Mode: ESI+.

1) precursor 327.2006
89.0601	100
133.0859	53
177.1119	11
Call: The ion is C14H31O8+. Estimated probability 1.00. tR 2.4 min.

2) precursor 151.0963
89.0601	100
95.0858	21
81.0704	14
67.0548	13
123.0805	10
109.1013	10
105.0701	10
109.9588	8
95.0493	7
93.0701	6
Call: Ion C6H15O4+, likely [M+H]+ of C6H14O4; structure open. Likely class: Organooxygen compounds. Estimated probability 0.99. tR 2.6 min.
Chance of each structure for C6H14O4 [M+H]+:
  62% Triethylene glycol, OCCOCCOCCO
  38% something else

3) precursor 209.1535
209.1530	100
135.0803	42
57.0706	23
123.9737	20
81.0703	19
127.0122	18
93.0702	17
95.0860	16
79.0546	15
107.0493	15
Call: Fragment formulas: 135.0803 C9H11O+, 93.0702 C7H9+, 81.0703 C6H9+, 57.0706 C4H9+. The ion is C13H21O2+. Estimated probability 0.99. tR 2.5 min.

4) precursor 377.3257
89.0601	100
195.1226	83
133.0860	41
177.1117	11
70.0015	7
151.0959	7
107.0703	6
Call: Fragments: 195.1226 C8H19O5+, 151.0959 C6H15O4+, 107.0703 C4H11O3+. Ion C21H45O5+, likely [M+H]+ of C21H44O5; structure open. Likely class: Organooxygen compounds. Estimated probability 0.97. tR 2.5 min.
Chance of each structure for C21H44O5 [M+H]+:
  46% 2-[2-[2-(2-tridecoxyethoxy)ethoxy]ethoxy]ethanol, CCCCCCCCCCCCCOCCOCCOCCOCCO
  3% 2-[2-[2-[2-(11-methyldodecoxy)ethoxy]ethoxy]ethoxy]ethanol, CC(C)CCCCCCCCCCOCCOCCOCCOCCO
  51% something else

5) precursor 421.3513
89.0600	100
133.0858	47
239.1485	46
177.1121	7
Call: Ion C23H49O6+, likely [M+H]+ of C23H48O6; structure open. Estimated probability 0.99. tR 2.5 min.
Chance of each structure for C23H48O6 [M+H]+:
  16% 2-[2-[2-[2-(2-tridecoxyethoxy)ethoxy]ethoxy]ethoxy]ethanol, CCCCCCCCCCCCCOCCOCCOCCOCCOCCO
  8% CCCCCCCCCCCC(C)OCCOCCOCCOCCOCCO (in silico)
  76% something else

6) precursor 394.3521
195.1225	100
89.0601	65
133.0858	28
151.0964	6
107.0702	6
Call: Ion C21H48NO5+, likely [M+NH4]+ of C21H44O5; structure open. Estimated probability 0.98. tR 2.4 min.
Chance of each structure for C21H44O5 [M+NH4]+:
  9% 2-[2-[2-(2-tridecoxyethoxy)ethoxy]ethoxy]ethanol, CCCCCCCCCCCCCOCCOCCOCCOCCO
  6% 2-[2-[2-(2-tridecan-7-yloxyethoxy)ethoxy]ethoxy]ethanol, CCCCCCC(CCCCCC)OCCOCCOCCOCCO
  4% CCCCCCCCCCCC(C)OCCOCCOCCOCCO (in silico)
  81% something else

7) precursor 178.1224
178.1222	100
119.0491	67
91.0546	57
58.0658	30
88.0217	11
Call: Main product ions: 119.0491 C8H7O+, 91.0546 C7H7+, 58.0658 C3H8N+. The ion is C11H16NO+. Estimated probability 1.00. tR 2.6 min.
Chance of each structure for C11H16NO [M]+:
  28% (3-formylphenyl)methyl-trimethylazanium, C[N+](C)(C)Cc1cccc(C=O)c1
  27% (2-formylphenyl)methyl-trimethylazanium, C[N+](C)(C)Cc1ccccc1C=O
  16% trimethyl(phenacyl)azanium, C[N+](C)(C)CC(=O)c1ccccc1
  4% (4-formylphenyl)methyl-trimethylazanium, C[N+](C)(C)Cc1ccc(C=O)cc1
  25% something else

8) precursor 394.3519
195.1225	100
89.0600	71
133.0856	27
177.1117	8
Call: Ion C21H48NO5+, likely [M+NH4]+ of C21H44O5; structure open. Likely class: Organooxygen compounds. Estimated probability 0.97. tR 2.7 min.
Chance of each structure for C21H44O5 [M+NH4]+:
  9% 2-[2-[2-(2-tridecoxyethoxy)ethoxy]ethoxy]ethanol, CCCCCCCCCCCCCOCCOCCOCCOCCO
  6% 2-[2-[2-(2-tridecan-7-yloxyethoxy)ethoxy]ethoxy]ethanol, CCCCCCC(CCCCCC)OCCOCCOCCOCCO
  4% CCCCCCCCCCCC(C)OCCOCCOCCOCCO (in silico)
  81% something else

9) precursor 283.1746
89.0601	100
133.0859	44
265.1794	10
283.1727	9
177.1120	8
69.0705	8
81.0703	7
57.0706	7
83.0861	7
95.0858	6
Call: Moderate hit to Hexaethylene glycol, OCCOCCOCCOCCOCCOCCO; C12H26O7 as [M+H]+. The formula is firmer than the structure. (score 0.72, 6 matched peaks). tR 2.4 min.

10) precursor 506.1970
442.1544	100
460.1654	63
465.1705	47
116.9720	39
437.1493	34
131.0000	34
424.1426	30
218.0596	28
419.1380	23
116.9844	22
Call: No annotation. tR 2.7 min.

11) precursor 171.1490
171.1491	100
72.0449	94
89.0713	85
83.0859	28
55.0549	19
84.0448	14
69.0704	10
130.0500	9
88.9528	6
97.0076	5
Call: Fragments: 89.0713 C3H9N2O+, 84.0448 C4H6NO+, 83.0859 C6H11+, 72.0449 C3H6NO+, 69.0704 C5H9+, 55.0549 C4H7+. Ion C9H19N2O+, likely [M+H]+ of C9H18N2O; structure open. Estimated probability 0.91. tR 2.7 min.
Chance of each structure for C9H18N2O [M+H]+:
  49% 3-Cyclohexyl-1,1-dimethylurea, CN(C)C(=O)NC1CCCCC1
  51% something else

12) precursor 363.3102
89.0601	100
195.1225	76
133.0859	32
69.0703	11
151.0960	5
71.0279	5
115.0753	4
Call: Ion C20H43O5+, likely [M+H]+ of C20H42O5; structure open. Estimated probability 0.97. tR 2.5 min.
Chance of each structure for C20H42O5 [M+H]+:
  30% 3,6,9,12-Tetraoxatetracosan-1-ol, CCCCCCCCCCCCOCCOCCOCCOCCO
  8% 2-[2-[2-(2-dodecan-2-yloxyethoxy)ethoxy]ethoxy]ethanol, CCCCCCCCCCC(C)OCCOCCOCCOCCO
  62% something else

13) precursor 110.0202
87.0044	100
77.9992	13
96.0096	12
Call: No confident match or formula. tR 2.7 min.

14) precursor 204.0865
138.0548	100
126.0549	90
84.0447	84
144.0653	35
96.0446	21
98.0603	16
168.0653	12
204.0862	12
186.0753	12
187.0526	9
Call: N-acetylglucosamine, C8H15NO6, [M+H-H2O]+, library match (level 2). SMILES CC(O)=NC1C(O)OC(CO)C(O)C1O Ambiguous: N-Acetyl-D-Mannosamine (CC(=O)NC(C=O)C(O)C(O)C(O)CO) fits too. tR 2.5 min.

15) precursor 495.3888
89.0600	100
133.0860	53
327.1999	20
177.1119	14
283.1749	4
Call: Ion C26H55O8+, likely [M+H]+ of C26H54O8; structure open. Estimated probability 0.98. tR 2.5 min.
Chance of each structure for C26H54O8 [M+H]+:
  37% Dodecylheptaglycol, CCCCCCCCCCCCOCCOCCOCCOCCOCCOCCOCCO
  4% CCCCCCCC(CCCC)OCCOCCOCCOCCOCCOCCOCCO
  3% CCCCCCCCCCC(C)OCCOCCOCCOCCOCCOCCOCCO (in silico)
  56% something else

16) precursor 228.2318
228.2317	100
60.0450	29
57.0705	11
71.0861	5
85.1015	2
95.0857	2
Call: Assigned ions: 71.0861 C5H11+, 60.0450 C2H6NO+, 57.0705 C4H9+. Ion C14H30NO+, likely [M+H]+ of C14H29NO; structure open. Estimated probability 0.91. tR 2.5 min.
Chance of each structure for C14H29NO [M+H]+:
  31% N-dodecylacetamide, CCCCCCCCCCCCNC(C)=O
  69% something else

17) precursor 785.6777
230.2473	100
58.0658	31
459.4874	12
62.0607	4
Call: No annotation. tR 2.6 min.

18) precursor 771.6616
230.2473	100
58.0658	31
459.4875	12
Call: No confident match or formula. tR 2.7 min.

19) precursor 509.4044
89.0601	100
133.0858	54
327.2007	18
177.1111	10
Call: Ion C27H57O8+, likely [M+H]+ of C27H56O8; structure open. Estimated probability 0.97. tR 2.5 min.
Chance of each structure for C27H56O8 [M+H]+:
  17% CCCCCCCCCCCCCOCCOCCOCCOCCOCCOCCOCCO
  8% CCCCCCCCCCCC(C)OCCOCCOCCOCCOCCOCCOCCO (in silico)
  4% CC(C)CCCCCCCCCCOCCOCCOCCOCCOCCOCCOCCO
  71% something else

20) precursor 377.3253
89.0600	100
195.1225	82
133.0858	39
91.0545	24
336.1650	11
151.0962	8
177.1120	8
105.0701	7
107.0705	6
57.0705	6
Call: Ion C21H45O5+, likely [M+H]+ of C21H44O5; structure open. Estimated probability 0.99. tR 2.7 min.
Chance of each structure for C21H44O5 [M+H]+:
  30% 2-[2-[2-(2-tridecoxyethoxy)ethoxy]ethoxy]ethanol, CCCCCCCCCCCCCOCCOCCOCCOCCO
  70% something else

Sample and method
Acquired on: q-exactive plus
Run type: blank
Title: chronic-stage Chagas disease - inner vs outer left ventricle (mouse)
